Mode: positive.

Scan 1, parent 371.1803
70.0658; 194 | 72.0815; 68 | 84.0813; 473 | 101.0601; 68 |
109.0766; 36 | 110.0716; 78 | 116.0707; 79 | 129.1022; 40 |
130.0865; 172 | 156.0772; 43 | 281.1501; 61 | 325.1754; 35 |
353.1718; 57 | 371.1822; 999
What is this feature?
Formula C17H26N2O7 ([M+H]+), rings plus double bonds: 6. No structure assigned. Eluted at 22 s.
Assigned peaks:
- 371.1822 = C17H27N2O7+ precursor
- 353.1718 = C17H25N2O6+ loss of H2O
- 325.1754 = C16H25N2O5+ loss of CH2O2
- 281.1501 = C14H21N2O4+ loss of C3H6O3
- 130.0865 = C6H12NO2+
- 129.1022 = C6H13N2O+
- 116.0707 = C5H10NO2+
- 109.0766 = C6H9N2+
- 101.0601 = C5H9O2+
- 84.0813 = C5H10N+
- 72.0815 = C4H10N+
- 70.0658 = C4H8N+

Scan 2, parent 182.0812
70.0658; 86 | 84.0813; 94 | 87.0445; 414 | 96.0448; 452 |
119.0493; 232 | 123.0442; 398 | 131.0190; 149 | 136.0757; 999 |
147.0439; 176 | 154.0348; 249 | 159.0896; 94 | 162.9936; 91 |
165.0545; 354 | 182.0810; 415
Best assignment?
The ion is C9H12NO3+. Class: Carboxylic acids and derivatives. (p = 1.00). Eluted at 19 s.
Assigned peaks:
- 182.0810 = C9H12NO3+ precursor
- 165.0545 = C9H9O3+ loss of NH3
- 147.0439 = C9H7O2+ loss of H2O + NH3
- 136.0757 = C8H10NO+ loss of CH2O2
- 123.0442 = C7H7O2+ loss of C2H5NO
- 119.0493 = C8H7O+ loss of CH5NO2
- 96.0448 = C5H6NO+ loss of C4H6O2
- 87.0445 = C4H7O2+ loss of C5H5NO
- 84.0813 = C5H10N+ loss of C4H2O3
- 70.0658 = C4H8N+

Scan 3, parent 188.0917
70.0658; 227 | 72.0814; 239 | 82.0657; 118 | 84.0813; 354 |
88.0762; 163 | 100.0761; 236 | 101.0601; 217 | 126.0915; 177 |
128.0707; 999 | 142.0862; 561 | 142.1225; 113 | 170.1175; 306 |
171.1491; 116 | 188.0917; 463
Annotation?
Ion C8H14NO4+, likely [M+H]+ of C8H13NO4; structure open. (p = 0.86). Eluted at 21 s.
Assigned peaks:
- 188.0917 = C8H14NO4+ precursor
- 142.0862 = C7H12NO2+ loss of CH2O2
- 128.0707 = C6H10NO2+ loss of C2H4O2
- 126.0915 = C7H12NO+ loss of CH2O3
- 101.0601 = C5H9O2+ loss of C3H5NO2
- 100.0761 = C5H10NO+ loss of C3H4O3
- 88.0762 = C4H10NO+
- 84.0813 = C5H10N+
- 82.0657 = C5H8N+
- 72.0814 = C4H10N+
- 70.0658 = C4H8N+

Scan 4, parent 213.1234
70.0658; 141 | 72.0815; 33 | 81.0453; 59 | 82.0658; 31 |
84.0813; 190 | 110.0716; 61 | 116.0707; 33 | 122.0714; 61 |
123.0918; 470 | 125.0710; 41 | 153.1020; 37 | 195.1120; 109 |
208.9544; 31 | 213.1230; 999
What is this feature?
The ion is C10H17N2O3+. (p = 0.99). Eluted at 17 s.
Structure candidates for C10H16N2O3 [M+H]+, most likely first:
- Pro-Pro, O=C(O)C1CCCN1C(=O)C1CCCN1, p=0.35
- something else, p=0.65
Assigned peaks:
- 213.1230 = C10H17N2O3+ precursor
- 153.1020 = C8H13N2O+ loss of C2H4O2
- 125.0710 = C6H9N2O+ loss of C4H8O2
- 123.0918 = C7H11N2+ loss of C3H6O3
- 116.0707 = C5H10NO2+ loss of C5H7NO
- 84.0813 = C5H10N+
- 82.0658 = C5H8N+
- 81.0453 = C4H5N2+
- 72.0815 = C4H10N+
- 70.0658 = C4H8N+

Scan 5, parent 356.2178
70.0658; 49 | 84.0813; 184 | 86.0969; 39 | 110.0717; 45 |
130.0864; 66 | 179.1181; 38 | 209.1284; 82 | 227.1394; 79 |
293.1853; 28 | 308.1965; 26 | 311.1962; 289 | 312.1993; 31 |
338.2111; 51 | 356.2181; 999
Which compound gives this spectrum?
Ion C17H30N3O5+, likely [M+H]+ of C17H29N3O5; structure open. Class: Carboxylic acids and derivatives. (p = 0.78). Eluted at 20 s.
Structure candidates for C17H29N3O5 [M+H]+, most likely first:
- NC(CCCCN=C1CNCC(CC=CCC(=O)O)C1CO)C(=O)O (in silico), p=0.15
- something else, p=0.85
Assigned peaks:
- 356.2181 = C17H30N3O5+ precursor
- 311.1962 = C16H27N2O4+ loss of CH3NO
- 308.1965 = C16H26N3O3+ loss of CH4O2
- 227.1394 = C11H19N2O3+
- 209.1284 = C11H17N2O2+
- 179.1181 = C10H15N2O+
- 130.0864 = C6H12NO2+
- 110.0717 = C5H8N3+
- 86.0969 = C5H12N+
- 84.0813 = C5H10N+
- 70.0658 = C4H8N+

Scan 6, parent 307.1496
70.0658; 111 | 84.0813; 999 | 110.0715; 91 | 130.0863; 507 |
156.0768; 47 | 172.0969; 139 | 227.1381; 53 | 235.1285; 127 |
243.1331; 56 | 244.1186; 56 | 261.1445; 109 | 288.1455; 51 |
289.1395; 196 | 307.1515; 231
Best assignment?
Ion C12H23N2O7+, likely [M+H]+ of C12H22N2O7; structure open. Class: Carboxylic acids and derivatives. (p = 0.98). Eluted at 20 s.
Assigned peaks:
- 307.1515 = C12H23N2O7+ precursor
- 289.1395 = C12H21N2O6+ loss of H2O
- 261.1445 = C11H21N2O5+ loss of CH2O2
- 244.1186 = C11H18NO5+ loss of CH5NO2
- 235.1285 = C9H19N2O5+ loss of C3H4O2
- 172.0969 = C8H14NO3+
- 130.0863 = C6H12NO2+
- 84.0813 = C5H10N+
- 70.0658 = C4H8N+

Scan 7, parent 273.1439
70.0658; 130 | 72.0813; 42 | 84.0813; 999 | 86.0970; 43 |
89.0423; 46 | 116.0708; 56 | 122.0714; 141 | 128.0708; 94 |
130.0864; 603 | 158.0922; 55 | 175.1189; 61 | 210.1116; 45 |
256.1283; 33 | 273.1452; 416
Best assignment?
The ion is C12H21N2O5+. Class: Carboxylic acids and derivatives. (p = 0.92). Eluted at 19 s.
Assigned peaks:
- 273.1452 = C12H21N2O5+ precursor
- 130.0864 = C6H12NO2+
- 128.0708 = C6H10NO2+
- 116.0708 = C5H10NO2+
- 86.0970 = C5H12N+
- 84.0813 = C5H10N+
- 72.0813 = C4H10N+
- 70.0658 = C4H8N+

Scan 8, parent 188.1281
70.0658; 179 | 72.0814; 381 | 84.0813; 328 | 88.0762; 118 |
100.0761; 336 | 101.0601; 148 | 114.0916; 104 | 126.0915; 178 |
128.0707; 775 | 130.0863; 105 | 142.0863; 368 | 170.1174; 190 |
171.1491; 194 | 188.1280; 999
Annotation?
Ion C9H18NO3+, likely [M+H]+ of C9H17NO3; structure open. (p = 0.81). Eluted at 19 s.
Assigned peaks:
- 188.1280 = C9H18NO3+ precursor
- 170.1174 = C9H16NO2+ loss of H2O
- 142.0863 = C7H12NO2+ loss of C2H6O
- 130.0863 = C6H12NO2+ loss of C3H6O
- 128.0707 = C6H10NO2+ loss of C3H8O
- 126.0915 = C7H12NO+ loss of C2H6O2
- 114.0916 = C6H12NO+ loss of C3H6O2
- 101.0601 = C5H9O2+ loss of C4H9NO
- 100.0761 = C5H10NO+ loss of C4H8O2
- 88.0762 = C4H10NO+
- 84.0813 = C5H10N+
- 72.0814 = C4H10N+
- 70.0658 = C4H8N+

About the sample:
Sample origin: Rattus norvegicus
Acquired on: Q Exactive
Preparation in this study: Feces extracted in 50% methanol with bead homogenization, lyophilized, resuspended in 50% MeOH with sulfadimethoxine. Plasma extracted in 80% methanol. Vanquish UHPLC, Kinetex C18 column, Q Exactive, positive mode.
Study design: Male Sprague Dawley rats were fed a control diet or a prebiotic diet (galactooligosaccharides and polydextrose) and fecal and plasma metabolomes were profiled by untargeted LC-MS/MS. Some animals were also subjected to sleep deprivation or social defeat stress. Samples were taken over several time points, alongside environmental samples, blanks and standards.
This injection: latitude and longitude as deposited: 42.06 N, 87.67 W; treatment: prebiotic diet (GOS and polydextrose); time: time point 1; method: C18 reverse phase, positive mode, Q Exactive; strain: Sprague Dawley; material: feces; extract: methanol-water methanol-water (1:1)
Dataset: ONR Primary - Stool and Plasma
Keywords: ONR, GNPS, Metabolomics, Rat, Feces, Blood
